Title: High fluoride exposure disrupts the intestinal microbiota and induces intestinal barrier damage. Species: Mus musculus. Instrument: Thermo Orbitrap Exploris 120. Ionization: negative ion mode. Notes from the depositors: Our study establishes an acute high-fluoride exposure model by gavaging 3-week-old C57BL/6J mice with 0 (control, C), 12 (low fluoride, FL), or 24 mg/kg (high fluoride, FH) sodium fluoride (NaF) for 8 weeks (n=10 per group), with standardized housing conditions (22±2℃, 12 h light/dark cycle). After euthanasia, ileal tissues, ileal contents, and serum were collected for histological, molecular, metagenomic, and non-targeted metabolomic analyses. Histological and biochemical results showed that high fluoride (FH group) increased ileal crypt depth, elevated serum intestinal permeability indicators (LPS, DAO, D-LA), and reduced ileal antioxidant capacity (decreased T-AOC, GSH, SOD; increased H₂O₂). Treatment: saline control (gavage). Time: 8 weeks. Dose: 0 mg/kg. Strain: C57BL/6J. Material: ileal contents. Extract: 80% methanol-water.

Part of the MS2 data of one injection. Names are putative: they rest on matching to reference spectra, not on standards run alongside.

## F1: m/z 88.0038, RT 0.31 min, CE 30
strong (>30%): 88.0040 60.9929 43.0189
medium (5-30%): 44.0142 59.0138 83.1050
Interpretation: C2H2NO3-; most likely C2H3NO3 as [M-H]-. No structure assigned.
Peaks: 88.0040 C2H2NO3- precursor | 60.9929 CHO3- | 44.0142 CH2NO-
Chance of each structure for C2H3NO3 [M-H]-: Oxamic acid, NC(=O)C(=O)O 45% | 2-(hydroxyimino)acetic acid, O=C(O)C=NO 17% | (methylideneamino) hydrogen carbonate, C=NOC(=O)O 3% | not listed 35%

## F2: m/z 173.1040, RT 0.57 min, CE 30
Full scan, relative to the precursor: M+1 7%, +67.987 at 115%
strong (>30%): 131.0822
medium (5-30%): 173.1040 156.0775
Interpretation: Arginine, NC(N)=NCCCC(N)C(=O)O; C6H14N4O2, [M-H]-. No standard was run.
Peaks: 173.1040 C6H13N4O2- precursor | 156.0775 C6H10N3O2- | 131.0822 C5H11N2O2-
Chance of each structure for C6H14N4O2 [M-H]-: Arginine, NC(N)=NCCCC(N)C(=O)O 92% | not listed 8%

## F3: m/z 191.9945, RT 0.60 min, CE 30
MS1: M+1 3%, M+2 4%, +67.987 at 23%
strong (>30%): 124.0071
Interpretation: Taurine, NCCS(=O)(=O)O; C2H7NO3S, [M-H+HCOONa]-. No standard was run. Class: Organic sulfonic acids and derivatives. Another ion of the same compound would help confirm this.
Peaks: 124.0071 C2H6NO3S- taurine

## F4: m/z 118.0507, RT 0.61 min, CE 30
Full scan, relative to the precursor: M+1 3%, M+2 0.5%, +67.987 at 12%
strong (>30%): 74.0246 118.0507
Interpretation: threonine, CC(O)C(N)C(=O)O; C4H9NO3, [M-H]-. No standard was run.
Peaks: 118.0507 C4H8NO3- precursor | 74.0246 C2H4NO2- glycinate
Chance of each structure for C4H9NO3 [M-H]-: threonine, CC(O)C(N)C(=O)O 91% | not listed 9%

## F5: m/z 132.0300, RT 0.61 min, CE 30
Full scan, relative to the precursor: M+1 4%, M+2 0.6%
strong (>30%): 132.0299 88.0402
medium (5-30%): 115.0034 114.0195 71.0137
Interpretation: Aspartic acid, NC(CC(=O)O)C(=O)O; C4H7NO4, [M-H]-. No standard was run.
Peaks: 132.0299 C4H6NO4- precursor | 115.0034 C4H3O4- | 114.0195 C4H4NO3- | 88.0402 C3H6NO2- | 71.0137 C3H3O2-
Chance of each structure for C4H7NO4 [M-H]-: Aspartic acid, NC(CC(=O)O)C(=O)O 97% | not listed 3%

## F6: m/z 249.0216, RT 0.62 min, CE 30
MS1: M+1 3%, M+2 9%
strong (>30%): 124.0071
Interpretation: Ion formula C4H13N2O6S2-; adduct and structure open. Class: Organic sulfonic acids and derivatives. Another ion of the same compound would help confirm this.
Peaks: 124.0071 C2H6NO3S-

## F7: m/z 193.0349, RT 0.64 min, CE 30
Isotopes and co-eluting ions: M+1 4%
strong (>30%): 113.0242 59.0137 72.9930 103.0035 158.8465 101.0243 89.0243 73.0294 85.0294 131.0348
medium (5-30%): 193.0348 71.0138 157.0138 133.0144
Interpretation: Ion formula C6H9O7-; adduct and structure open.
Peaks: 193.0348 C6H9O7- precursor | 157.0138 C6H5O5- | 133.0144 C4H5O5- | 131.0348 C5H7O4- | 113.0242 C5H5O3- | 103.0035 C3H3O4- | 101.0243 C4H5O3- | 89.0243 C3H5O3- | 85.0294 C4H5O2- | 73.0294 C3H5O2- | 72.9930 C2HO3- | 71.0138 C3H3O2- | 59.0137 C2H3O2-

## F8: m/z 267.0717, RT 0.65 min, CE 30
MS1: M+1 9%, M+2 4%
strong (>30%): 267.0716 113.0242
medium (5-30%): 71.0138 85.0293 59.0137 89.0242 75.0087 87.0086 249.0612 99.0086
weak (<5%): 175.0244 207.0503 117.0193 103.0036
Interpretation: C9H15O9-; most likely C9H16O9 as [M-H]-. No structure assigned.
Peaks: 267.0716 C9H15O9- precursor | 249.0612 C9H13O8- | 207.0503 C7H11O7- | 175.0244 C6H7O6- | 117.0193 C4H5O4- | 113.0242 C5H5O3- | 103.0036 C3H3O4- | 99.0086 C4H3O3- | 89.0242 C3H5O3- | 87.0086 C3H3O3- | 85.0293 C4H5O2- | 75.0087 C2H3O3- | 71.0138 C3H3O2- | 59.0137 C2H3O2-
Chance of each structure for C9H16O9 [M-H]-: O=C(O)C1OC(OCC(O)CO)C(O)C(O)C1O (in silico) 6% | O=C(O)C1OC(C(O)C(O)CO)C(O)C(O)C1O 5% | O=C(O)C1OC(OC(CO)CO)C(O)C(O)C1O (in silico) 4% | not listed 85%

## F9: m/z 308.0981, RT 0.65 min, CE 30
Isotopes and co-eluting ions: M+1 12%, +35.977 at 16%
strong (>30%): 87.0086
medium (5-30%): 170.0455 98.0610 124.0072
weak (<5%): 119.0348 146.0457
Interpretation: [M-H]-, C11H19NO9, CC(=O)NC1C(O)CC(O)(C(=O)O)OC1C(O)C(O)CO, N-acetylneuraminate [level 2] The spectrum does not separate it from Aceneuramic acid (CC(=O)NC(C(O)CC(=O)C(=O)O)C(O)C(O)C(O)CO).
Peaks: 170.0455 C7H8NO4- | 119.0348 C4H7O4- | 98.0610 C5H8NO- | 87.0086 C3H3O3-

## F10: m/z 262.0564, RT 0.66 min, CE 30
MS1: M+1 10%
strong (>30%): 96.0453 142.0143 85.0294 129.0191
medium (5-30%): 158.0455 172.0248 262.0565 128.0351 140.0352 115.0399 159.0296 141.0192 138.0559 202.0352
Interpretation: C9H12NO8-; most likely C9H13NO8 as [M-H]-. No structure assigned.
Peaks: 262.0565 C9H12NO8- precursor | 202.0352 C7H8NO6- | 172.0248 C6H6NO5- | 159.0296 C6H7O5- | 158.0455 C6H8NO4- | 142.0143 C5H4NO4- | 141.0192 C6H5O4- | 140.0352 C6H6NO3- | 138.0559 C7H8NO2- | 129.0191 C5H5O4- | 128.0351 C5H6NO3- | 115.0399 C5H7O3- | 96.0453 C5H6NO- | 85.0294 C4H5O2-
Chance of each structure for C9H13NO8 [M-H]-: Ascorbalamic acid, O=C(O)C1CC(O)(C2(O)OCC(O)C2O)C(=O)N1 27% | O=C1NC(=O)C(C2OC(CO)C(O)C(O)C2O)O1 5% | not listed 68%

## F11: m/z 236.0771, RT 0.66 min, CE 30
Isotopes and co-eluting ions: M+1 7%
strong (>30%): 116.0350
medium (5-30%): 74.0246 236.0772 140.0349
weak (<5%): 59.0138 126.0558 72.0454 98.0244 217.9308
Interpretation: C8H14NO7-; most likely C8H15NO7 as [M-H]-. No structure assigned. Class: Carboxylic acids and derivatives.
Peaks: 236.0772 C8H14NO7- precursor | 140.0349 C6H6NO3- | 126.0558 C6H8NO2- | 116.0350 C4H6NO3- | 74.0246 C2H4NO2- | 59.0138 C2H3O2-
Chance of each structure for C8H15NO7 [M-H]-: N-acetyl-glucosaminic acid, CC(=O)NC(C(=O)O)C(O)C(O)C(O)CO 37% | NC(C(=O)O)C1OC(CO)C(O)C(O)C1O 7% | O=C(O)CNC1OC(CO)C(O)C(O)C1O 7% | not listed 49%

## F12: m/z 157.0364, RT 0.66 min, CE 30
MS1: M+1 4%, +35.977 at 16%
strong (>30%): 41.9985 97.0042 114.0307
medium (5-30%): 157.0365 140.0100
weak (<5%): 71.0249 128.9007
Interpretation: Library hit: Allantoin; C4H6N4O3; [M-H]-; NC(=O)NC1NC(=O)NC1=O.
Peaks: 157.0365 C4H5N4O3- precursor | 140.0100 C4H2N3O3- | 114.0307 C3H4N3O2- | 97.0042 C3HN2O2- | 71.0249 C2H3N2O- | 41.9985 CNO- cyanate

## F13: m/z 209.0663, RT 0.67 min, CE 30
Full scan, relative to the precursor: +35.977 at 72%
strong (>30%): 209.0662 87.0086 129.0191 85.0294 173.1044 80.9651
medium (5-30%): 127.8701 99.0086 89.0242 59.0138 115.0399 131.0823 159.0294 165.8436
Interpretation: C7H13O7-; most likely C7H14O7 as [M-H]-. No structure assigned.
Peaks: 209.0662 C7H13O7- precursor | 159.0294 C6H7O5- | 129.0191 C5H5O4- | 115.0399 C5H7O3- | 99.0086 C4H3O3- | 89.0242 C3H5O3- | 87.0086 C3H3O3- | 85.0294 C4H5O2- | 59.0138 C2H3O2-

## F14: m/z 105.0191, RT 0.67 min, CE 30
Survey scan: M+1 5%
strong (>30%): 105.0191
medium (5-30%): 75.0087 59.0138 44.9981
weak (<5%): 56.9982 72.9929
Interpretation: Ion formula C3H5O4-; adduct and structure open.
Peaks: 105.0191 C3H5O4- precursor | 75.0087 C2H3O3- | 72.9929 C2HO3- | 59.0138 C2H3O2- | 56.9982 C2HO2- | 44.9981 CHO2-

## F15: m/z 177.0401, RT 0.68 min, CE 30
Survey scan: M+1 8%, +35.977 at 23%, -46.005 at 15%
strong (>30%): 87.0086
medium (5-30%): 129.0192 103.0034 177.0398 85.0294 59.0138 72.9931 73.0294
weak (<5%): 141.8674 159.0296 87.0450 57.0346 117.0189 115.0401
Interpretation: Ion formula C6H9O6-; adduct and structure open.
Peaks: 177.0398 C6H9O6- precursor | 159.0296 C6H7O5- | 129.0192 C5H5O4- | 103.0034 C3H3O4- | 87.0450 C4H7O2- | 87.0086 C3H3O3- | 85.0294 C4H5O2- | 73.0294 C3H5O2- | 72.9931 C2HO3- | 59.0138 C2H3O2- | 57.0346 C3H5O-

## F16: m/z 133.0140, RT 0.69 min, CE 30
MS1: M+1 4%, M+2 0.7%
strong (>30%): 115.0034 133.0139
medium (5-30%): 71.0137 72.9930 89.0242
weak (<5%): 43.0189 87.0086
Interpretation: Malic acid, C4H6O5, [M-H]-, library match (level 2). SMILES OC(CC(=O)O)C(=O)O.
Peaks: 133.0139 C4H5O5- precursor | 115.0034 C4H3O4- | 89.0242 C3H5O3- | 87.0086 C3H3O3- | 72.9930 C2HO3- | 71.0137 C3H3O2- | 43.0189 C2H3O-

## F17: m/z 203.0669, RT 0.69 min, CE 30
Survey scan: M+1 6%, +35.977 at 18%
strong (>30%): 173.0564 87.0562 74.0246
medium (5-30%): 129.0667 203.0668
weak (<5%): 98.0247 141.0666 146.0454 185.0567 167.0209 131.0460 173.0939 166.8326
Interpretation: Ion formula C7H11N2O5-; adduct and structure open. Class: Carboxylic acids and derivatives.
Peaks: 203.0668 C7H11N2O5- precursor | 173.0564 C6H9N2O4- | 146.0454 C5H8NO4- | 141.0666 C6H9N2O2- | 129.0667 C5H9N2O2- | 98.0247 C4H4NO2- | 87.0562 C3H7N2O- | 74.0246 C2H4NO2-

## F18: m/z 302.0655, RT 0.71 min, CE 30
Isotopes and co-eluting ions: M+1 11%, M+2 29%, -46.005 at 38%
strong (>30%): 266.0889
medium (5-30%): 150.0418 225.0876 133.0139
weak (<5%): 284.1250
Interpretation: Ion formula C10H13ClN5O4-; adduct and structure open. Class: Purine nucleosides.
Peaks: 266.0889 C10H12N5O4- | 150.0418 C5H4N5O-

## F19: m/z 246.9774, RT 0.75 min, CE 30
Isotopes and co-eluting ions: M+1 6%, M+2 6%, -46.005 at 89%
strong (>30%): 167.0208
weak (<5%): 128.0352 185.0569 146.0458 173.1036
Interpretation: Ion formula C5H3N4O6S-; adduct and structure open.
Peaks: 167.0208 C5H3N4O3-

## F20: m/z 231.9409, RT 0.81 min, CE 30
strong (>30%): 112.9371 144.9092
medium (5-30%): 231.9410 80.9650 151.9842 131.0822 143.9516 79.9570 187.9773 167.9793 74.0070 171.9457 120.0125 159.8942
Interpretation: C3H6NO5S3-; most likely C3H7NO5S3 as [M-H]-. No structure assigned.
Peaks: 231.9410 C3H6NO5S3- precursor | 167.9793 C3H6NO3S2- | 151.9842 C3H6NO2S2- | 144.9092 HO3S3- | 120.0125 C3H6NO2S- | 112.9371 HO3S2- | 80.9650 HO3S- | 74.0070 C2H4NS-
Chance of each structure for C3H7NO5S3 [M-H]-: 3-(Sulfodisulfanyl)-alanine, NC(CSSS(=O)(=O)O)C(=O)O 40% | not listed 60%

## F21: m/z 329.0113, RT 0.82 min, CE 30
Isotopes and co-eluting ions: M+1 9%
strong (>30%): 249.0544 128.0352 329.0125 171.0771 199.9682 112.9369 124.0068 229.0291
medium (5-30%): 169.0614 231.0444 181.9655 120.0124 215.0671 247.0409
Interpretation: C8H13N2O8S2-; most likely C8H14N2O8S2 as [M-H]-. No structure assigned.
Peaks: 329.0125 C8H13N2O8S2- precursor | 249.0544 C8H13N2O5S- | 231.0444 C8H11N2O4S- | 229.0291 C8H9N2O4S- | 215.0671 C8H11N2O5- | 199.9682 C3H6NO5S2- | 171.0771 C7H11N2O3- | 169.0614 C7H9N2O3- | 128.0352 C5H6NO3- | 124.0068 C2H6NO3S- | 120.0124 C3H6NO2S- | 112.9369 HO3S2-
Chance of each structure for C8H14N2O8S2 [M-H]-: NC(CCC(=O)NC(CSS(=O)(=O)O)C(=O)O)C(=O)O (in silico) 22% | NC(CSS(=O)(=O)O)C(=O)NC(CCC(=O)O)C(=O)O 3% | not listed 75%

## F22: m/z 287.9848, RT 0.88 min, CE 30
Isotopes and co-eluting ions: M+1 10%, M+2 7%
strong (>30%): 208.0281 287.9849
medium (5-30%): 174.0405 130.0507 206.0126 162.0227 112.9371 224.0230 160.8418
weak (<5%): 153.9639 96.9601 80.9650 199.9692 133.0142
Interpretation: Ion formula probably C6H10NO8S2-.
Peaks: 287.9849 C6H10NO8S2- precursor | 224.0230 C6H10NO6S- | 208.0281 C6H10NO5S- | 206.0126 C6H8NO5S- | 174.0405 C6H8NO5- | 162.0227 C5H8NO3S- | 130.0507 C5H8NO3- | 112.9371 HO3S2-

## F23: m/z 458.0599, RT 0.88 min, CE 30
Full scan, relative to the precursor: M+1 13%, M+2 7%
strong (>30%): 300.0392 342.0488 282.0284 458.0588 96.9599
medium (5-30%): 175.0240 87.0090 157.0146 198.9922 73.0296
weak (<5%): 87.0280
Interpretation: Ion formula C14H20NO14S-; adduct and structure open.
Peaks: 458.0588 C14H20NO14S- precursor | 342.0488 C10H16NO10S- | 300.0392 C8H14NO9S- | 282.0284 C8H12NO8S- | 198.9922 C4H7O7S- | 175.0240 C6H7O6- | 157.0146 C6H5O5- | 96.9599 HO4S- | 87.0280 C4H7S- | 87.0090 C3H3O3- | 73.0296 C3H5O2-

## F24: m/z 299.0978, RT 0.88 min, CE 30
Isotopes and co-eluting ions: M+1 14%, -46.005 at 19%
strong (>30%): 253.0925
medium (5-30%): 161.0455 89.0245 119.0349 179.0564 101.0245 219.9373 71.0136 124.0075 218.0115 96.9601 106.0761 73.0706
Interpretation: Ion formula C10H19O10-; adduct and structure open.
Peaks: 253.0925 C9H17O8- | 179.0564 C6H11O6- | 161.0455 C6H9O5- | 119.0349 C4H7O4- | 101.0245 C4H5O3- | 89.0245 C3H5O3- | 71.0136 C3H3O2-

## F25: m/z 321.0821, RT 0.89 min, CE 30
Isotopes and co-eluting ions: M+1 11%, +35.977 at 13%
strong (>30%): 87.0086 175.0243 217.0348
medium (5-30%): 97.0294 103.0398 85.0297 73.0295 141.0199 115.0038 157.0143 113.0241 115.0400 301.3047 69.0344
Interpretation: C12H17O10-; most likely C12H18O10 as [M-H]-. No structure assigned.
Peaks: 217.0348 C8H9O7- | 175.0243 C6H7O6- | 157.0143 C6H5O5- | 141.0199 C6H5O4- | 115.0400 C5H7O3- | 115.0038 C4H3O4- | 113.0241 C5H5O3- | 103.0398 C4H7O3- | 97.0294 C5H5O2- | 87.0086 C3H3O3- | 85.0297 C4H5O2- | 73.0295 C3H5O2- | 69.0344 C4H5O-
Chance of each structure for C12H18O10 [M-H]-: Lepidimoic acid, CC1OC(O)C(OC2OC(C(=O)O)=CC(O)C2O)C(O)C1O 18% | CC(O)C(O)C(O)C(C=O)OC1OC(C(=O)O)=CC(O)C1O 6% | CC(O)C1OC(O)C(OC2OC(C(=O)O)=CC(O)C2O)C1O 6% | O=C1OC(C(O)CO)C(O)=C1OC1OC(CO)C(O)CC1O 3% | not listed 67%

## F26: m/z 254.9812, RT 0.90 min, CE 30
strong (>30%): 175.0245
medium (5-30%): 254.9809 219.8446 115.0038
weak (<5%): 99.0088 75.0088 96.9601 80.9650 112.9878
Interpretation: C6H7O9S-; most likely C6H8O9S as [M-H]-. No structure assigned.
Peaks: 254.9809 C6H7O9S- precursor | 175.0245 C6H7O6- | 115.0038 C4H3O4-
Chance of each structure for C6H8O9S [M-H]-: ascorbic acid 2-sulfate, O=C1OC(C(O)CO)C(O)=C1OS(=O)(=O)O 26% | Ascorbic acid 3-sulfate, O=C1OC(C(O)CO)C(OS(=O)(=O)O)=C1O 8% | not listed 66%

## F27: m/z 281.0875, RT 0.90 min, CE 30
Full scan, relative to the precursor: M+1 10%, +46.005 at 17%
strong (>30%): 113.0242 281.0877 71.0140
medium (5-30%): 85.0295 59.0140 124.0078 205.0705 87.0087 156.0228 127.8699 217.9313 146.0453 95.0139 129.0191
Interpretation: C10H17O9-; most likely C10H18O9 as [M-H]-. No structure assigned.
Peaks: 281.0877 C10H17O9- precursor | 205.0705 C8H13O6- | 129.0191 C5H5O4- | 113.0242 C5H5O3- | 95.0139 C5H3O2- | 87.0087 C3H3O3- | 85.0295 C4H5O2- | 71.0140 C3H3O2- | 59.0140 C2H3O2-

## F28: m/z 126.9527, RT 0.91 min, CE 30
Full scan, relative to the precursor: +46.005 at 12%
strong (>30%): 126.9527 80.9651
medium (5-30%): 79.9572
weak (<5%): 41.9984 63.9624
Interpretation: CH3O3S2-; most likely CH4O3S2 as [M-H]-. No structure assigned.
Peaks: 126.9527 CH3O3S2- precursor | 80.9651 HO3S-
Chance of each structure for CH4O3S2 [M-H]-: sulfanylmethanesulfonic acid, O=S(=O)(O)CS 38% | sulfosulfanylmethane, CSS(=O)(=O)O 37% | not listed 25%

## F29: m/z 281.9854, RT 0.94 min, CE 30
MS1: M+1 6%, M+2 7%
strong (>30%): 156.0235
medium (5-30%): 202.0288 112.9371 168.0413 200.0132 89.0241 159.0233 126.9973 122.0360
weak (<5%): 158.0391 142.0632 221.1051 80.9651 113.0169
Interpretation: Ion formula probably C6H8N3O6S2-.
Peaks: 202.0288 C6H8N3O3S- | 200.0132 C6H6N3O3S- | 168.0413 C6H6N3O3- | 159.0233 C5H7N2O2S- | 156.0235 C5H6N3OS- | 126.9973 C4H3N2OS- | 122.0360 C5H4N3O- | 112.9371 HO3S2- | 89.0241 C3H5O3-

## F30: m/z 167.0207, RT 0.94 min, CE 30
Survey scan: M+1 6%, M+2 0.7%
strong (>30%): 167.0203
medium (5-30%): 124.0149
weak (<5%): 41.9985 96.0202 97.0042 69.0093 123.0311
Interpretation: Ion formula C5H3N4O3-; adduct and structure open. Class: Imidazopyrimidines.
Peaks: 167.0203 C5H3N4O3- precursor | 124.0149 C4H2N3O2- | 96.0202 C3H2N3O- | 41.9985 CNO-
